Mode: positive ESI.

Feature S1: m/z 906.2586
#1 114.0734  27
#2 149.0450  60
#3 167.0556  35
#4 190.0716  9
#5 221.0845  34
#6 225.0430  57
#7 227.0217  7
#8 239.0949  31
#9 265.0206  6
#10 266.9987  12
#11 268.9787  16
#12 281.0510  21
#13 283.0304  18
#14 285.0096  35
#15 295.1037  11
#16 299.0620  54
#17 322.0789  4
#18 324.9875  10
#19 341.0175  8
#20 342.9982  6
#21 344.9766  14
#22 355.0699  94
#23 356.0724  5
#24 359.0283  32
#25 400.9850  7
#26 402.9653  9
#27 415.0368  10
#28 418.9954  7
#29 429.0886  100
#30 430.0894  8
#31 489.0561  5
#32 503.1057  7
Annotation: No annotation.

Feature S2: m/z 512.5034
#1 54.9439  5
#2 56.9451  4
#3 60.0444  10
#4 81.0699  5
#5 95.0855  5 [C7H11+]
#6 228.2323  15 [C14H30NO+]
#7 266.2842  14 [C18H36N+]
#8 284.2948  27 [C18H38NO+]
#9 302.3055  7 [C18H40NO2+]
#10 476.4824  5 [C32H62NO+ loss of 2 H2O]
#11 494.4929  100 [C32H64NO2+ loss of H2O]
#12 495.4964  7
#13 512.5032  85 [C32H66NO3+ precursor]
Annotation: Cer 32:0;O2, C32H65NO3, [M+H]+ (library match). Sum composition; the individual chains are not resolved.

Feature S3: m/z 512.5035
#1 54.9440  4
#2 56.9452  5
#3 60.0444  9
#4 67.0542  3
#5 81.0698  4
#6 95.0855  5 [C7H11+]
#7 228.2323  15 [C14H30NO+]
#8 266.2842  14 [C18H36N+]
#9 284.2948  23 [C18H38NO+]
#10 302.3052  6 [C18H40NO2+]
#11 476.4816  5 [C32H62NO+ loss of 2 H2O]
#12 494.4929  91 [C32H64NO2+ loss of H2O]
#13 495.4956  6
#14 512.5035  100 [C32H66NO3+ precursor]
Annotation: C32H65NO3, seen as [M+H]+: Cer 32:0;O2.

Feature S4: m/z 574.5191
#1 272.2368  17 [C19H30N+]
#2 273.2211  18 [C19H29O+]
#3 556.5082  100 [C37H66NO2+ loss of H2O]
#4 574.5193  17 [C37H68NO3+ precursor]
Annotation: Ion formula C37H68NO3+; adduct and structure open.

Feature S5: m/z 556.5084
#1 60.0444  36 [C2H6NO+]
#2 67.0543  19 [C5H7+]
#3 79.0542  20 [C6H7+]
#4 81.0699  26 [C6H9+]
#5 91.0542  22 [C7H7+]
#6 93.0699  39 [C7H9+]
#7 95.0855  21 [C7H11+]
#8 105.0699  27 [C8H9+]
#9 107.0855  25 [C8H11+]
#10 131.0856  21 [C10H11+]
#11 133.1012  13 [C10H13+]
#12 143.0856  19 [C11H11+]
#13 145.1012  21 [C11H13+]
#14 157.1013  14 [C12H13+]
#15 255.2108  32 [C19H27+]
#16 272.2374  26 [C19H30N+]
#17 273.2210  36 [C19H29O+]
#18 284.2948  19 [C18H38NO+]
#19 290.2479  19 [C19H32NO+]
#20 538.4983  12 [C37H64NO+ loss of H2O]
#21 556.5087  100 [C37H66NO2+ precursor]
Annotation: Ion formula probably C37H66NO2+.

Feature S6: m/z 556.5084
#1 60.0444  8 [C2H6NO+]
#2 81.0699  3 [C6H9+]
#3 93.0699  5 [C7H9+]
#4 95.0854  3 [C7H11+]
#5 105.0698  2 [C8H9+]
#6 107.0855  4 [C8H11+]
#7 131.0856  3 [C10H11+]
#8 145.1012  3 [C11H13+]
#9 171.1168  3 [C13H15+]
#10 177.1638  3 [C13H21+]
#11 255.2108  11 [C19H27+]
#12 272.2374  8 [C19H30N+]
#13 273.2210  14 [C19H29O+]
#14 284.2947  7 [C18H38NO+]
#15 290.2480  7 [C19H32NO+]
#16 538.4976  6 [C37H64NO+ loss of H2O]
#17 556.5088  100 [C37H66NO2+ precursor]
Annotation: Ion formula C37H66NO2+; adduct and structure open.

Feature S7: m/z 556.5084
#1 60.0444  7 [C2H6NO+]
#2 93.0699  5 [C7H9+]
#3 107.0855  4 [C8H11+]
#4 177.1638  3 [C13H21+]
#5 255.2108  10 [C19H27+]
#6 272.2373  8 [C19H30N+]
#7 273.2211  13 [C19H29O+]
#8 284.2948  6 [C18H38NO+]
#9 290.2479  7 [C19H32NO+]
#10 538.4980  5 [C37H64NO+ loss of H2O]
#11 556.5090  100 [C37H66NO2+ precursor]
Annotation: Ion formula C37H66NO2+; adduct and structure open.

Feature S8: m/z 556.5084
#1 60.0444  9 [C2H6NO+]
#2 81.0699  4 [C6H9+]
#3 93.0698  6 [C7H9+]
#4 107.0855  5 [C8H11+]
#5 145.1012  3 [C11H13+]
#6 177.1637  4 [C13H21+]
#7 255.2108  12 [C19H27+]
#8 272.2372  9 [C19H30N+]
#9 273.2209  15 [C19H29O+]
#10 284.2947  7 [C18H38NO+]
#11 290.2479  8 [C19H32NO+]
#12 538.4979  6 [C37H64NO+ loss of H2O]
#13 556.5087  100 [C37H66NO2+ precursor]
Annotation: Ion formula C37H66NO2+; adduct and structure open.

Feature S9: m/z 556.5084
#1 60.0444  7 [C2H6NO+]
#2 255.2106  11 [C19H27+]
#3 272.2371  8 [C19H30N+]
#4 273.2209  14 [C19H29O+]
#5 284.2947  7 [C18H38NO+]
#6 290.2477  7 [C19H32NO+]
#7 556.5085  100 [C37H66NO2+ precursor]
Annotation: Ion formula C37H66NO2+; adduct and structure open.

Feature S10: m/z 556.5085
#1 60.0444  38 [C2H6NO+]
#2 67.0542  22 [C5H7+]
#3 79.0542  23 [C6H7+]
#4 81.0699  30 [C6H9+]
#5 91.0542  23 [C7H7+]
#6 93.0698  46 [C7H9+]
#7 95.0855  24 [C7H11+]
#8 105.0698  29 [C8H9+]
#9 107.0855  29 [C8H11+]
#10 131.0856  25 [C10H11+]
#11 133.1012  15 [C10H13+]
#12 143.0856  21 [C11H11+]
#13 145.1012  23 [C11H13+]
#14 157.1012  14 [C12H13+]
#15 255.2108  31 [C19H27+]
#16 272.2372  23 [C19H30N+]
#17 273.2209  38 [C19H29O+]
#18 284.2948  20 [C18H38NO+]
#19 290.2479  21 [C19H32NO+]
#20 556.5086  100 [C37H66NO2+ precursor]
Annotation: Ion formula probably C37H66NO2+.

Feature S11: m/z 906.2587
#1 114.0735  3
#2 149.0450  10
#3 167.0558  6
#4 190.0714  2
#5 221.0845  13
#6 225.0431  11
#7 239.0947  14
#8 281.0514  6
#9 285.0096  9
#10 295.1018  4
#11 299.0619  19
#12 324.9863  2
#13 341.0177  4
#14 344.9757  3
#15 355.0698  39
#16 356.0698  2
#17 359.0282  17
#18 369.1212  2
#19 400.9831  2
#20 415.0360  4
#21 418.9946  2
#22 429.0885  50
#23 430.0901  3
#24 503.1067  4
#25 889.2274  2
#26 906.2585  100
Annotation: Not annotated.

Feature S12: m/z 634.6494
#1 69.0698  3 [C5H9+]
#2 83.0856  2 [C6H11+]
#3 97.1011  3 [C7H13+]
#4 268.3000  52 [C18H38N+]
#5 269.3036  2
#6 286.3103  6 [C18H40NO+]
#7 366.3722  3 [C24H48NO+]
#8 616.6385  25 [C42H82NO+ loss of H2O]
#9 617.6397  2
#10 634.6493  100 [C42H84NO2+ precursor]
Annotation: Ion formula C42H84NO2+; adduct and structure open.

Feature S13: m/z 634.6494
#1 69.0699  3 [C5H9+]
#2 83.0855  2 [C6H11+]
#3 97.1011  3 [C7H13+]
#4 268.2998  51 [C18H38N+]
#5 269.3028  2
#6 286.3102  6 [C18H40NO+]
#7 366.3729  3 [C24H48NO+]
#8 616.6383  26 [C42H82NO+ loss of H2O]
#9 617.6383  2
#10 634.6481  100 [C42H84NO2+ precursor]
Annotation: Ion formula C42H84NO2+; adduct and structure open.

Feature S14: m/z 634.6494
#1 268.3000  53 [C18H38N+]
#2 286.3107  7 [C18H40NO+]
#3 616.6391  26 [C42H82NO+ loss of H2O]
#4 634.6495  100 [C42H84NO2+ precursor]
Annotation: Likely formula C42H83NO2 ([M+H]+, ion C42H84NO2+).
Chance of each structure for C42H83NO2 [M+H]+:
- 30% N-[(2S,3R)-3-hydroxyoctadecan-2-yl]tetracos-15-enamide, CCCCCCCCC=CCCCCCCCCCCCCCC(=O)NC(C)C(O)CCCCCCCCCCCCCCC
- 3% CCCCCCCCC=CCCCCCCCCCCCCCC(=O)NCCCCCCCCCCCCCCCCCCO (in silico)
- 67% something else

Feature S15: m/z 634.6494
#1 268.3000  53 [C18H38N+]
#2 286.3104  7 [C18H40NO+]
#3 616.6385  26 [C42H82NO+ loss of H2O]
#4 634.6500  100 [C42H84NO2+ precursor]
Annotation: Likely formula C42H83NO2 ([M+H]+, ion C42H84NO2+).
Chance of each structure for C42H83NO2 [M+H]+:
- 30% N-[(2S,3R)-3-hydroxyoctadecan-2-yl]tetracos-15-enamide, CCCCCCCCC=CCCCCCCCCCCCCCC(=O)NC(C)C(O)CCCCCCCCCCCCCCC
- 3% CCCCCCCCC=CCCCCCCCCCCCCCC(=O)NCCCCCCCCCCCCCCCCCCO (in silico)
- 67% something else

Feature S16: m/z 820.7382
#1 95.0855  9 [C7H11+]
#2 521.4563  100 [C33H61O4+]
#3 522.4595  7
#4 603.5345  40 [C39H71O4+]
#5 820.7387  65 [C51H98NO6+ precursor]
Annotation: Likely formula C51H94O6 ([M+NH4]+, ion C51H98NO6+). Likely class: Glycerolipids.

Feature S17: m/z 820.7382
#1 95.0855  7 [C7H11+]
#2 521.4562  100 [C33H61O4+]
#3 522.4593  7
#4 603.5345  36 [C39H71O4+]
#5 820.7388  70 [C51H98NO6+ precursor]
Annotation: Likely formula C51H94O6 ([M+NH4]+, ion C51H98NO6+).

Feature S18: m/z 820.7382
#1 95.0855  8 [C7H11+]
#2 109.1012  5 [C8H13+]
#3 121.1012  3
#4 521.4561  100 [C33H61O4+]
#5 522.4595  7
#6 603.5343  39 [C39H71O4+]
#7 604.5390  3
#8 820.7387  49 [C51H98NO6+ precursor]
Annotation: Lipid: TG 48:2 (C51H94O6, [M+NH4]+).
